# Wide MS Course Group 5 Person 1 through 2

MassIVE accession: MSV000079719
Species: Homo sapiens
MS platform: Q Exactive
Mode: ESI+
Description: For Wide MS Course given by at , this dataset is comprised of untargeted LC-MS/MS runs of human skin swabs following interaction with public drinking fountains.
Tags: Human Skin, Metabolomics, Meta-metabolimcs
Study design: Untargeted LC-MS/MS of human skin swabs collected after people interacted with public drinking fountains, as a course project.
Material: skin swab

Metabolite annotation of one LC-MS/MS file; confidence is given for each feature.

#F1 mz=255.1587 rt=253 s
95.0860 (5) "C7H11+", 109.1015 (14) "C8H13+", 137.0960 (6) "C9H13O+", 139.0753 (11) "C8H11O2+", 149.1324 (10) "C11H17+"
151.1481 (10) "C11H19+", 167.1430 (7) "C11H19O+ (loss of C3H4O3)", 195.1379 (100) "C12H19O2+ (loss of C2H4O2)", 196.1412 (16), 255.1586 (12) "C14H23O4+ (precursor)"
ID: The ion is C14H23O4+. Estimated probability 0.99.

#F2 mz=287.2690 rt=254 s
123.1169 (4), 226.2162 (100) "C14H28NO+ (loss of C2H7NO)", 227.2195 (18), 270.2423 (13) "C16H32NO2+ (loss of NH3)", 287.2689 (26) "C16H35N2O2+ (precursor)"
ID: Likely formula C16H34N2O2 ([M+H]+, ion C16H35N2O2+). Estimated probability 0.99.
Structure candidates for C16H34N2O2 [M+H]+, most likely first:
0.47 N-[2-(2-hydroxyethylamino)ethyl]dodecanamide, CCCCCCCCCCCC(=O)NCCNCCO
0.05 N-(2-aminoethyl)-N-(2-hydroxyethyl)dodecanamide, CCCCCCCCCCCC(=O)N(CCN)CCO
0.48 not listed

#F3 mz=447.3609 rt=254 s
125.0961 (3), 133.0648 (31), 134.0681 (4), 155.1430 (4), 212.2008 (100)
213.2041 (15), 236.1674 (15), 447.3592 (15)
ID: Unassigned.

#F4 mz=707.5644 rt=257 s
126.0526 (21) "C4H9NNaO2+", 240.2318 (10) "C15H30NO+", 262.2137 (21), 263.2171 (3), 307.2715 (25)
308.2746 (5), 365.2771 (100), 366.2802 (23)
ID: The ion is C38H76N4NaO6+. Likely class: Carboxylic acids and derivatives. Estimated probability 0.98.

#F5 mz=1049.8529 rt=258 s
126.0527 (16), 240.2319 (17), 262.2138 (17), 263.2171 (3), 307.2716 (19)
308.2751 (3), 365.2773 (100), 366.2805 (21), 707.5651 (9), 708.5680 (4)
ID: No annotation.

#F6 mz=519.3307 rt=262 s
97.1016 (6) "C7H13+", 107.0859 (7) "C8H11+", 125.0964 (13), 184.0732 (7) "C9H12O4+•", 189.1119 (7) "C9H17O4+"
217.1430 (6) "C11H21O4+", 227.1269 (5), 245.1376 (6) "C12H21O5+", 387.2373 (5) "C20H35O7+", 519.3350 (100) "C30H47O7+ (precursor)"
ID: Formula only (level 4): ion C30H47O7+; adduct uncertain.

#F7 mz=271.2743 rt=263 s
81.0705 (8) "C6H9+", 95.0860 (9) "C7H11+", 109.1015 (6) "C8H13+", 133.1011 (6) "C10H13+", 159.0205 (12)
240.2320 (100) "C15H30NO+ (loss of CH5N)", 241.2353 (21), 254.2112 (11), 254.2475 (13) "C16H32NO+ (loss of NH3)", 271.2740 (37) "C16H35N2O+ (precursor)"
ID: Likely formula C16H34N2O ([M+H]+, ion C16H35N2O+). Estimated probability 0.98.
Structure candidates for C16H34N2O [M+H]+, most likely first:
0.25 N-[3-(methylamino)propyl]dodecanamide, CCCCCCCCCCCC(=O)NCCCNC
0.75 not listed

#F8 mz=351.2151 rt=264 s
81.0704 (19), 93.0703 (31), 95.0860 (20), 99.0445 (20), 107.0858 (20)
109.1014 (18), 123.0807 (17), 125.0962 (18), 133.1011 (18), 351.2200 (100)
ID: Unassigned.

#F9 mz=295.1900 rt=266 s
81.0705 (99) "C6H9+", 93.0703 (61) "C7H9+", 95.0860 (100) "C7H11+", 99.0808 (67) "C6H11O+", 107.0859 (78) "C8H11+"
109.1015 (60) "C8H13+", 121.1014 (68) "C9H13+", 125.0962 (100), 209.1170 (62) "C12H17O3+ (loss of C5H10O)", 277.2204 (93)
ID: The ion is C17H27O4+. Estimated probability 1.00.

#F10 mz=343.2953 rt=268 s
226.2162 (13) "C14H28NO+", 240.2318 (100) "C15H30NO+", 241.2351 (20)
ID: The ion is C19H39N2O3+. Likely class: Carboxylic acids and derivatives. Estimated probability 1.00.

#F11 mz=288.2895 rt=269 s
81.0704 (1) "C6H9+", 95.0860 (1) "C7H11+", 102.0917 (7) "C5H12NO+", 107.0858 (1) "C8H11+", 120.1021 (12) "C5H14NO2+"
123.0805 (1), 226.2161 (1) "C14H28NO+ (loss of C3H10O)", 242.2446 (4), 244.2637 (2) "C15H34NO+ (loss of C2H4O)", 288.2894 (100) "C17H38NO2+ (precursor)"
ID: The ion is C17H38NO2+. Estimated probability 0.93.
Structure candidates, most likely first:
0.38 dodecyl-bis(2-hydroxyethyl)-methylazanium, CCCCCCCCCCCC[N+](C)(CCO)CCO as [M]+
0.04 Methyl hexadecanoate, CCCCCCCCCCCCCCCC(=O)OC as [M+NH4]+
0.58 not listed

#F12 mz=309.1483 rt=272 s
107.0494 (44) "C7H7O+", 133.0648 (50) "C9H9O+", 137.0596 (61) "C8H9O2+", 147.0439 (20) "C9H7O2+", 161.0596 (39) "C10H9O2+"
162.0674 (62) "C10H10O2+•", 235.0751 (47) "C16H11O2+ (loss of C4H10O)", 267.1012 (24) "C17H15O3+ (loss of C3H6)", 277.1218 (20) "C19H17O2+ (loss of CH4O)", 309.1479 (100) "C20H21O3+ (precursor)"
ID: The ion is C20H21O3+. Estimated probability 0.98.

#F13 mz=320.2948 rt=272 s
81.0705 (6) "C6H9+", 83.0861 (7) "C6H11+", 91.0547 (34) "C7H7+", 97.1017 (9) "C7H13+", 136.0758 (7) "C8H10NO+"
136.1121 (23) "C9H14N+", 171.1378 (28), 183.1771 (9), 196.0968 (6), 320.2944 (100) "C21H38NO+ (precursor)"
ID: The ion is C21H38NO+. Estimated probability 0.92.
Structure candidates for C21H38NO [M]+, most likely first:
0.13 benzyl-(2-hydroxydodecyl)-dimethylazanium, CCCCCCCCCCC(O)C[N+](C)(C)Cc1ccccc1
0.03 CCCCCCCCCCCC(O)[N+](C)(C)Cc1ccccc1 (in silico)
0.84 not listed

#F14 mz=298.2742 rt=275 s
81.0704 (14) "C6H9+", 93.0704 (9) "C7H9+", 95.0860 (19) "C7H11+", 107.0871 (8), 109.1016 (10) "C8H13+"
133.0651 (8), 240.2320 (100) "C15H30NO+ (loss of C3H6O)", 241.2352 (9), 280.2631 (48) "C18H34NO+ (loss of H2O)", 281.2670 (12)
ID: The ion is C18H36NO2+. Estimated probability 1.00.

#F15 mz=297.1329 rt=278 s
133.0648 (100) "C9H9O+", 134.0681 (12)
ID: The ion is C15H21O6+. Estimated probability 0.96.

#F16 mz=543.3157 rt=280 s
83.0861 (43) "C6H11+", 97.1016 (54) "C7H13+", 99.0445 (35) "C5H7O2+", 107.0860 (36) "C8H11+", 111.0807 (34) "C7H11O+"
125.0962 (100), 175.0987 (35), 189.1122 (68) "C9H17O4+", 213.1119 (30) "C11H17O4+", 227.1275 (60) "C12H19O4+"
ID: Tentative composition C28H47O10+. Estimated probability 0.88.

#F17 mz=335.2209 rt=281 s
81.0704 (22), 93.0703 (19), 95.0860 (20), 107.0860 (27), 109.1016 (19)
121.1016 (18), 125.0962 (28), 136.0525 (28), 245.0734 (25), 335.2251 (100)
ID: Unknown.

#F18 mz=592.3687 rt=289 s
97.1016 (55) "C7H13+", 125.0962 (92), 189.1120 (100) "C9H17O4+", 227.1276 (100) "C12H19O4+", 245.1380 (26) "C12H21O5+"
369.2268 (50) "C20H33O6+", 387.2373 (73) "C20H35O7+", 415.2322 (39) "C21H35O8+", 539.3209 (31) "C29H47O9+ (loss of 2 H2O + NH3)", 557.3315 (27) "C29H49O10+ (loss of H2O + NH3)"
ID: Likely formula C29H50O11 ([M+NH4]+, ion C29H54NO11+). Estimated probability 1.00.

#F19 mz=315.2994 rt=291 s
149.0596 (6), 212.2008 (4) "C13H26NO+", 254.2476 (100) "C16H32NO+ (loss of C2H7NO)", 255.2509 (21), 298.2735 (13) "C18H36NO2+ (loss of NH3)"
299.2770 (3), 315.3003 (27) "C18H39N2O2+ (precursor)"
ID: Likely formula C18H38N2O2 ([M+H]+, ion C18H39N2O2+). Estimated probability 0.98.
Structure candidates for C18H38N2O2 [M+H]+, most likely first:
0.30 N-[2-(2-hydroxyethylamino)ethyl]tetradecanamide, CCCCCCCCCCCCCC(=O)NCCNCCO
0.07 N-(2-aminoethyl)-N-(2-hydroxyethyl)tetradecanamide, CCCCCCCCCCCCCC(=O)N(CCN)CCO
0.63 not listed

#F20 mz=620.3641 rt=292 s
97.1016 (31) "C7H13+", 125.0962 (54), 153.0909 (18) "C9H13O2+", 189.1120 (59) "C9H17O4+", 227.1276 (100) "C12H19O4+"
228.1309 (15), 397.2218 (47) "C21H33O7+", 415.2322 (56) "C21H35O8+", 416.2355 (16), 567.3160 (16) "C30H47O10+ (loss of 2 H2O + NH3)"
ID: Tentative composition C30H54NO12+.

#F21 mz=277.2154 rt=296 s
81.0705 (47) "C6H9+", 93.0704 (48) "C7H9+", 95.0860 (43) "C7H11+", 105.0702 (25) "C8H9+", 107.0859 (42) "C8H11+"
109.1015 (30) "C8H13+", 121.1014 (33) "C9H13+", 133.1012 (27) "C10H13+", 135.1169 (37) "C10H15+", 277.2159 (100) "C18H29O2+ (precursor)"
ID: The ion is C18H29O2+. Estimated probability 1.00.

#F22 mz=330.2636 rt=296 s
81.0705 (100) "C6H9+", 93.0704 (71) "C7H9+", 95.0860 (73) "C7H11+", 107.0859 (47) "C8H11+", 109.1015 (74) "C8H13+"
121.1014 (49) "C9H13+", 139.1117 (62) "C9H15O+", 173.1175 (73) "C9H17O3+", 277.2161 (93) "C18H29O2+ (loss of 2 H2O + NH3)", 295.2265 (50) "C18H31O3+ (loss of H2O + NH3)"
ID: Likely formula C18H32O4 ([M+NH4]+, ion C18H36NO4+). Estimated probability 0.96.

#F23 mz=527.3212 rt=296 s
83.0861 (41) "C6H11+", 95.0860 (81) "C7H11+", 97.1017 (60) "C7H13+", 107.0859 (40) "C8H11+", 109.1015 (50) "C8H13+"
125.0962 (100), 189.1122 (71) "C9H17O4+", 199.1691 (69) "C12H23O2+", 227.1275 (45) "C12H19O4+", 527.3232 (45) "C28H47O9+ (precursor)"
ID: The ion is best explained as C28H47O9+.

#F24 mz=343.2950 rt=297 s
95.0860 (4) "C7H11+", 109.1015 (4) "C8H13+", 226.2164 (13) "C14H28NO+", 240.2320 (100) "C15H30NO+", 241.2353 (20)
ID: The ion is C19H39N2O3+. Estimated probability 1.00.

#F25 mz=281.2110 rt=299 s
81.0705 (66) "C6H9+", 83.0861 (59) "C6H11+", 95.0860 (71) "C7H11+", 97.1016 (46) "C7H13+", 99.0808 (43) "C6H11O+"
109.1014 (65) "C8H13+", 116.0531 (42), 133.0649 (43) "C9H9O+", 263.2003 (74) "C17H27O2+ (loss of H2O)", 281.2107 (100) "C17H29O3+ (precursor)"
ID: The ion is C17H29O3+. Estimated probability 1.00.

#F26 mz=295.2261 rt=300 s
81.0704 (71) "C6H9+", 93.0703 (54) "C7H9+", 95.0859 (62) "C7H11+", 107.0858 (48) "C8H11+", 109.1014 (44) "C8H13+"
115.0868 (43), 121.1013 (42) "C9H13+", 125.0961 (40), 277.2157 (100) "C18H29O2+ (loss of H2O)", 295.2263 (43) "C18H31O3+ (precursor)"
ID: The ion is C18H31O3+. Estimated probability 1.00.

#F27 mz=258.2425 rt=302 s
76.0399 (40), 76.0763 (100) "C3H10NO+", 81.0705 (6) "C6H9+", 83.0861 (5) "C6H11+", 85.1017 (9) "C6H13+"
95.0860 (17) "C7H11+", 109.1014 (10) "C8H13+", 183.1746 (9) "C12H23O+ (loss of C3H9NO)", 240.2319 (15) "C15H30NO+ (loss of H2O)", 241.2196 (7)
ID: C15H31NO2, [M+H]+: Lauric isopropanolamide or an isomer (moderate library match). CCCCCCCCCCCC(=O)NCC(C)O Chain isomers are possible. Compound class: Lipids and lipid-like molecules > Fatty Acyls.

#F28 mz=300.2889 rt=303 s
81.0704 (3) "C6H9+", 85.1017 (3) "C6H13+", 95.0859 (4) "C7H11+", 104.0710 (25) "C4H10NO2+", 109.1015 (3) "C8H13+"
252.2682 (3) "C17H34N+ (loss of CH4O2)", 264.2680 (3) "C18H34N+ (loss of 2 H2O)", 282.2789 (24) "C18H36NO+ (loss of H2O)", 283.2825 (5), 300.2894 (100) "C18H38NO2+ (precursor)"
ID: Likely formula C18H37NO2 ([M+H]+, ion C18H38NO2+). Estimated probability 0.75.

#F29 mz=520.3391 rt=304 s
86.0969 (13) "C5H12N+", 104.1073 (22) "C5H14NO+", 124.9999 (6) "C2H6O4P+", 149.0596 (8) "C9H9O2+", 184.0732 (100) "C5H15NO4P+"
185.0767 (7), 520.3408 (7) "C26H51NO7P+ (precursor)"
ID: Level 3: LPC 18:2 | C26H50NO7P | [M+H]+. Double-bond position and branching are not determined.

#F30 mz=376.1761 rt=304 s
105.0338 (10) "C7H5O+ benzoyl", 149.0597 (100) "C9H9O2+", 150.0630 (11), 337.1043 (78)
ID: Triethylene glycol dibenzoate, O=C(OCCOCCOCCOC(=O)c1ccccc1)c1ccccc1; C20H22O6, [M+NH4]+. No standard was run. Estimated probability 0.90.
Structure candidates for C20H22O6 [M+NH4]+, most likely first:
0.90 Triethylene glycol dibenzoate, O=C(OCCOCCOCCOC(=O)c1ccccc1)c1ccccc1
0.10 not listed
